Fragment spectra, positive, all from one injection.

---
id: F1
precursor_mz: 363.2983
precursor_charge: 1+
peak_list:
  95.0849: 4  # C7H11+
  105.0693: 4  # C8H9+
  107.0849: 4  # C8H11+
  119.0847: 4  # C9H11+
  121.1004: 4  # C9H13+
  133.1003: 4  # C10H13+
  135.0798: 4  # C9H11O+
  143.0694: 4
  145.1003: 4  # C11H13+
  149.0949: 4  # C10H13O+
  157.1002: 4  # C12H13+
  159.1160: 4  # C12H15+
  161.0952: 5  # C11H13O+
  175.1108: 4  # C12H15O+
  257.1519: 4
  299.1620: 5
  317.1729: 6
  317.2935: 6  # C21H37N2+
  345.1670: 6
  345.2031: 4
  345.2879: 64  # C22H37N2O+
  363.2981: 100  # C22H39N2O2+ precursor
-> Best formula C22H38N2O2 as [M+H]+; not identified further. Elutes at 8.0 min.

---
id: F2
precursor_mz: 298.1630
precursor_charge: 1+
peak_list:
  79.0539: 2
  95.0485: 2
  97.0642: 8  # C6H9O+
  107.0485: 66  # C7H7O+
  115.0746: 8  # C6H11O2+
  135.0432: 6  # C8H7O2+
  139.0745: 4  # C8H11O2+
  161.0950: 5  # C11H13O+
  167.0693: 40  # C9H11O3+
  179.0689: 4
  193.0483: 33
  203.1053: 5  # C13H15O2+
  221.1160: 100  # C13H17O3+
  263.1262: 25  # C15H19O4+
  266.1452: 2
  298.1633: 15  # C15H24NO5+ precursor
-> C15H24NO5+; most likely C15H20O5 as [M+NH4]+. No structure assigned. Elutes at 8.1 min.

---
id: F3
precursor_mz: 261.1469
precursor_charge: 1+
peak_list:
  105.0692: 13  # C8H9+
  107.0848: 25  # C8H11+
  119.0848: 14  # C9H11+
  131.0848: 16  # C10H11+
  133.1003: 15  # C10H13+
  135.0796: 18  # C9H11O+
  145.1002: 19  # C11H13+
  147.0793: 12  # C10H11O+
  157.1003: 14  # C12H13+
  159.0795: 21  # C11H11O+
  159.1158: 17  # C12H15+
  161.0950: 15  # C11H13O+
  173.0951: 23  # C12H13O+
  173.1314: 21  # C13H17+
  175.1105: 16  # C12H15O+
  187.1101: 19  # C13H15O+
  201.0895: 22  # C13H13O2+
  201.1257: 24  # C14H17O+
  215.1417: 25  # C15H19O+
  233.1521: 13  # C15H21O2+
  243.1362: 26  # C16H19O2+
  261.1469: 100  # C16H21O3+ precursor
-> The ion is C16H21O3+. Elutes at 8.1 min.

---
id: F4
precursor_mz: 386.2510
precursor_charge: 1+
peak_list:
  81.0696: 17  # C6H9+
  83.0851: 31  # C6H11+
  89.0592: 25  # C4H9O2+
  97.1007: 50  # C7H13+
  99.0433: 21  # C5H7O2+
  107.0848: 19  # C8H11+
  109.1008: 16  # C8H13+
  117.0540: 40  # C5H9O3+
  121.0640: 88  # C8H9O+
  123.1162: 20  # C9H15+
  125.0953: 99  # C8H13O+
  133.0850: 15  # C6H13O3+
  143.1058: 82  # C8H15O2+
  165.0899: 38  # C10H13O2+
  169.1214: 49  # C10H17O2+
  173.0940: 15
  209.1153: 40  # C12H17O3+
  227.1259: 39  # C12H19O4+
  299.9918: 46
  333.2048: 28  # C20H29O4+
  337.1630: 18
  351.2142: 100  # C20H31O5+
-> C20H36NO6+; most likely C20H32O6 as [M+NH4]+. No structure assigned. Elutes at 8.1 min.

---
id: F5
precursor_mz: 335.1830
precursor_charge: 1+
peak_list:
  81.0695: 14  # C6H9+
  93.0692: 15  # C7H9+
  95.0486: 16  # C6H7O+
  95.0849: 19  # C7H11+
  107.0849: 23  # C8H11+
  109.1004: 14  # C8H13+
  119.0848: 18  # C9H11+
  121.1004: 17  # C9H13+
  133.1003: 15  # C10H13+
  135.0796: 15  # C9H11O+
  149.0952: 17  # C10H13O+
  159.1160: 14  # C12H15+
  161.0953: 14  # C11H13O+
  187.1104: 17  # C13H15O+
  243.1364: 15  # C16H19O2+
  257.1525: 24  # C17H21O2+
  285.1471: 16  # C18H21O3+
  289.1785: 15  # C18H25O3+
  303.1571: 69  # C18H23O4+
  317.1727: 25  # C19H25O4+
  317.2098: 19
  335.1827: 100  # C19H27O5+ precursor
-> The ion is C19H27O5+. Elutes at 8.1 min.

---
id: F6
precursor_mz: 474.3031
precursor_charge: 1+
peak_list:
  83.0851: 54  # C6H11+
  87.0436: 15  # C4H7O2+
  89.0592: 70  # C4H9O2+
  93.0691: 9  # C7H9+
  97.1006: 33  # C7H13+
  109.1005: 13  # C8H13+
  113.0591: 21  # C6H9O2+
  117.0536: 10  # C5H9O3+
  121.0640: 72  # C8H9O+
  125.0952: 17  # C8H13O+
  127.1109: 9  # C8H15O+
  133.0851: 64  # C6H13O3+
  143.1057: 29  # C8H15O2+
  147.0794: 19  # C10H11O+
  161.0951: 9  # C11H13O+
  165.0900: 34  # C10H13O2+
  169.1212: 76  # C10H17O2+
  177.1109: 9  # C8H17O4+
  209.1159: 41  # C12H17O3+
  307.1894: 15
  315.1786: 17  # C16H27O6+
  439.2666: 100  # C24H39O7+
-> C24H44NO8+; most likely C24H40O8 as [M+NH4]+. No structure assigned. Elutes at 8.1 min.

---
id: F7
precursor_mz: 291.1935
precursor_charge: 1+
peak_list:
  89.0592: 6
  109.1005: 6  # C8H13+
  111.0797: 12  # C7H11O+
  135.0795: 6  # C9H11O+
  145.0638: 6  # C10H9O+
  145.1003: 6  # C11H13+
  147.0795: 20  # C10H11O+
  151.0744: 22  # C9H11O2+
  159.0796: 9  # C11H11O+
  161.0950: 33  # C11H13O+
  173.0950: 17  # C12H13O+
  173.1312: 6  # C13H17+
  187.1105: 26  # C13H15O+
  189.1263: 10  # C13H17O+
  203.1417: 34  # C14H19O+
  207.1366: 16  # C13H19O2+
  229.1573: 16  # C16H21O+
  231.1362: 7  # C15H19O2+
  249.1842: 12  # C16H25O2+
  273.1479: 7
  273.1839: 9  # C18H25O2+
  291.1945: 100  # C18H27O3+ precursor
-> The ion is C18H27O3+. Elutes at 8.1 min.

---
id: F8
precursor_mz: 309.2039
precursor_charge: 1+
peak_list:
  89.0591: 2
  109.1005: 47  # C8H13+
  121.0640: 3
  127.1108: 100  # C8H15O+
  147.0794: 3
  161.0951: 4  # C11H13O+
  173.0950: 2
  183.1004: 3
  187.1105: 4
  203.1417: 6  # C14H19O+
  229.1572: 3
  291.1935: 26  # C18H27O3+
-> The ion is C18H29O4+. Elutes at 8.1 min.

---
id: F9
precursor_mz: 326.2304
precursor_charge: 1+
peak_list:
  89.0591: 2
  109.1005: 33  # C8H13+
  121.0640: 3
  127.1109: 100  # C8H15O+
  147.0794: 2
  161.0950: 3
  183.1003: 4  # C10H15O3+
  187.1104: 2
  203.1418: 5
  229.1573: 3
  291.1936: 47  # C18H27O3+
  309.2034: 4  # C18H29O4+
-> The ion is C18H32NO4+. Elutes at 8.1 min.

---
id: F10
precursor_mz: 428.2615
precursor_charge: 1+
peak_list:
  83.0487: 24  # C5H7O+
  93.0693: 10  # C7H9+
  95.0485: 24  # C6H7O+
  95.0849: 16  # C7H11+
  107.0848: 12  # C8H11+
  109.0641: 22  # C7H9O+
  123.0796: 14  # C8H11O+
  123.1160: 10  # C9H15+
  125.0589: 12  # C7H9O2+
  133.1002: 9  # C10H13+
  137.0953: 12  # C9H13O+
  139.1108: 12  # C9H15O+
  140.1060: 10  # C8H14NO+
  157.0850: 15  # C8H13O3+
  161.0948: 10  # C11H13O+
  165.0900: 100  # C10H13O2+
  197.1158: 56  # C11H17O3+
  214.1426: 12  # C11H20NO3+
  221.1156: 9  # C13H17O3+
  285.1831: 11  # C19H25O2+
  317.2088: 11  # C20H29O3+
  392.2408: 8  # C22H34NO5+
-> The ion is C22H38NO7+. Elutes at 8.2 min.

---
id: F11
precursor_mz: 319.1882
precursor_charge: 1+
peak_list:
  93.0693: 6  # C7H9+
  95.0849: 13  # C7H11+
  109.1005: 24  # C8H13+
  119.0847: 6  # C9H11+
  137.0952: 21  # C9H13O+
  145.0639: 6  # C10H9O+
  147.0431: 6  # C9H7O2+
  147.0795: 7  # C10H11O+
  149.0589: 7  # C9H9O2+
  173.0587: 10  # C11H9O2+
  173.0950: 11  # C12H13O+
  189.1262: 7  # C13H17O+
  199.1102: 6  # C14H15O+
  213.1260: 10  # C15H17O+
  231.1003: 19  # C14H15O3+
  231.1356: 9  # C15H19O2+
  235.0952: 9  # C13H15O4+
  257.1520: 100  # C17H21O2+
  277.1780: 23  # C17H25O3+
  287.1624: 8  # C18H23O3+
  301.1779: 10  # C19H25O3+
  319.1883: 40  # C19H27O4+ precursor
-> The ion is C19H27O4+. Elutes at 8.2 min.

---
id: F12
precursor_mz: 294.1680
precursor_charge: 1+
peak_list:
  117.0539: 8
  120.0800: 100  # C8H10N+
  121.0640: 3  # C8H9O+
  143.1056: 3
  163.0742: 3  # C10H11O2+
  180.1008: 40  # C10H14NO2+
  193.0847: 5
  234.1474: 13  # C14H20NO2+
  294.1714: 3  # C16H24NO4+ precursor
-> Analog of 3-hydroxypentanoyl phenylalanine (CCC(O)CC(=O)NC(Cc1ccccc1)C(=O)O); mass difference +28.0313, +C2H4. Formula C16H23NO4, [M+H]+. The formula is firmer than the structure. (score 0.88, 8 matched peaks). Elutes at 8.2 min.

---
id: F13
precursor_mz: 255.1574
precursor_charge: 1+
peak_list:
  95.0849: 6  # C7H11+
  107.0848: 3
  109.1005: 16  # C8H13+
  111.0797: 3
  123.1160: 2
  125.0952: 5  # C8H13O+
  135.0795: 5  # C9H11O+
  135.1159: 3
  137.0952: 7  # C9H13O+
  139.0744: 13  # C8H11O2+
  149.1316: 11  # C11H17+
  151.1109: 2
  151.1471: 11  # C11H19+
  153.0900: 3
  167.1420: 8  # C11H19O+
  177.1261: 3
  191.1418: 4  # C13H19O+
  193.1574: 4
  195.0194: 4
  195.1367: 100  # C12H19O2+
  237.1467: 2
  255.1565: 17  # C14H23O4+ precursor
-> The ion is C14H23O4+. Elutes at 8.2 min.

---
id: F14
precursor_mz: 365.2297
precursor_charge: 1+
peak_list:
  87.0435: 10  # C4H7O2+
  89.0591: 23
  93.0693: 22  # C7H9+
  97.0641: 16  # C6H9O+
  97.1005: 28  # C7H13+
  99.0434: 53  # C5H7O2+
  107.0484: 10  # C7H7O+
  121.0277: 9  # C7H5O2+
  121.0640: 92  # C8H9O+
  121.1003: 23  # C9H13+
  133.0850: 20
  139.1108: 37  # C9H15O+
  147.0795: 15  # C10H11O+
  165.0536: 17  # C9H9O3+
  165.0899: 21  # C10H13O2+
  173.0952: 8  # C12H13O+
  183.1367: 23  # C11H19O2+
  209.1154: 15  # C12H17O3+
  215.1416: 11  # C15H19O+
  303.1936: 16  # C19H27O3+
  347.2197: 24  # C21H31O4+
  365.2297: 100  # C21H33O5+ precursor
-> The ion is C21H33O5+. Elutes at 8.2 min.

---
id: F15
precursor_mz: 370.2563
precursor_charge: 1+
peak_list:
  89.0591: 6
  109.1004: 33  # C8H13+
  121.0639: 5  # C8H9O+
  127.1108: 100  # C8H15O+
  133.0849: 5
  165.0899: 3
  187.1104: 3
  203.1417: 2
  227.1261: 5  # C12H19O4+
  229.1572: 5
  273.1830: 4
  335.2194: 32  # C20H31O4+
  353.2299: 5  # C20H33O5+
-> The ion is C20H36NO5+. Elutes at 8.2 min.

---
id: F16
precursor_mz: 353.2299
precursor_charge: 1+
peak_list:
  89.0591: 8
  109.1004: 42  # C8H13+
  121.0639: 6  # C8H9O+
  127.1108: 100  # C8H15O+
  133.0849: 5
  161.0949: 2
  165.0898: 4
  173.0949: 3
  187.1104: 4  # C13H15O+
  203.1417: 3
  227.1258: 3
  229.1572: 6
  273.1829: 3
  335.2194: 17  # C20H31O4+
-> The ion is C20H33O5+. Elutes at 8.2 min.

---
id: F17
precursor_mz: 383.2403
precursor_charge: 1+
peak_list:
  81.0696: 16  # C6H9+
  89.0591: 21
  93.0693: 26  # C7H9+
  95.0849: 16  # C7H11+
  97.0642: 38  # C6H9O+
  97.1006: 25  # C7H13+
  99.0434: 24  # C5H7O2+
  111.1161: 19  # C8H15+
  119.0851: 12  # C9H11+
  121.0640: 100  # C8H9O+
  121.1004: 31  # C9H13+
  133.0852: 16
  139.1108: 80  # C9H15O+
  145.0849: 16  # C7H13O3+
  147.0794: 18  # C10H11O+
  157.1213: 40  # C9H17O2+
  165.0900: 33  # C10H13O2+
  183.1366: 16  # C11H19O2+
  209.1154: 17  # C12H17O3+
  227.1244: 17
  347.2194: 15  # C21H31O4+
  365.2311: 63  # C21H33O5+
-> The ion is C21H35O6+. Elutes at 8.2 min.

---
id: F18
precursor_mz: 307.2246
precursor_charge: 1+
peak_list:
  89.0591: 18
  91.0536: 8  # C7H7+
  105.0691: 5  # C8H9+
  107.0484: 11  # C7H7O+
  119.0484: 5  # C8H7O+
  119.0847: 10  # C9H11+
  121.0640: 100  # C8H9O+
  133.0638: 7  # C9H9O+
  133.1003: 6  # C10H13+
  135.0795: 45  # C9H11O+
  147.0794: 43  # C10H11O+
  149.0951: 4  # C10H13O+
  161.0950: 27  # C11H13O+
  163.1105: 5  # C11H15O+
  191.1053: 6  # C12H15O2+
  205.1208: 4  # C13H17O2+
  209.1159: 100  # C12H17O3+
  215.1053: 5
  223.1315: 82  # C13H19O3+
  245.1887: 4
  289.1776: 4
  307.2252: 6  # C19H31O3+ precursor
-> The ion is C19H31O3+. Elutes at 8.3 min.

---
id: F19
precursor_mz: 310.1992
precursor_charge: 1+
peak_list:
  85.0643: 18  # C5H9O+
  95.0849: 21  # C7H11+
  109.1005: 21  # C8H13+
  127.1110: 14  # C8H15O+
  137.0952: 15  # C9H13O+
  178.1215: 27  # C11H16NO+
  179.1052: 13  # C11H15O2+
  205.0843: 14
  207.1004: 16  # C12H15O3+
  208.1035: 39
  208.1323: 45  # C12H18NO2+
  217.1207: 16  # C14H17O2+
  219.1363: 14  # C14H19O2+
  226.1428: 16  # C12H20NO3+
  232.1039: 27
  233.1522: 30  # C15H21O2+
  257.1522: 36  # C17H21O2+
  275.1628: 72  # C17H23O3+
  275.1985: 13
  292.1891: 100  # C17H26NO3+
  293.2094: 24
  310.2000: 48  # C17H28NO4+ precursor
-> The ion is C17H28NO4+. Elutes at 8.3 min.

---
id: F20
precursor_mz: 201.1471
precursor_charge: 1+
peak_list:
  81.0695: 5  # C6H9+
  95.0850: 4
  99.0798: 100  # C6H11O+
  107.0848: 3
  109.0640: 2
  109.1005: 18  # C8H13+
  123.1160: 6  # C9H15+
  128.9500: 2
  137.1316: 5  # C10H17+
  145.1002: 3
  165.1265: 2
  183.0198: 2
  183.1369: 55  # C11H19O2+
-> C11H21O3+; most likely C11H20O3 as [M+H]+. No structure assigned. Elutes at 8.3 min.

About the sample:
Source given for the study: environmental samples
Instrument: Q Exactive
Preparation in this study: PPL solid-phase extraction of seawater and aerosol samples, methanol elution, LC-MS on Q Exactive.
Study design: Non-targeted metabolomics of solid-phase extracted dissolved organic matter from seawater and sea spray aerosol produced in a marine aerosol reactor tank during induced phytoplankton blooms. Samples come from several bloom stages and blanks.
Material: seawater dissolved organic matter
Extract: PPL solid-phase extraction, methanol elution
Time: bloom 3
Dataset: IIN - MART2018 Sea Spray Aerosol
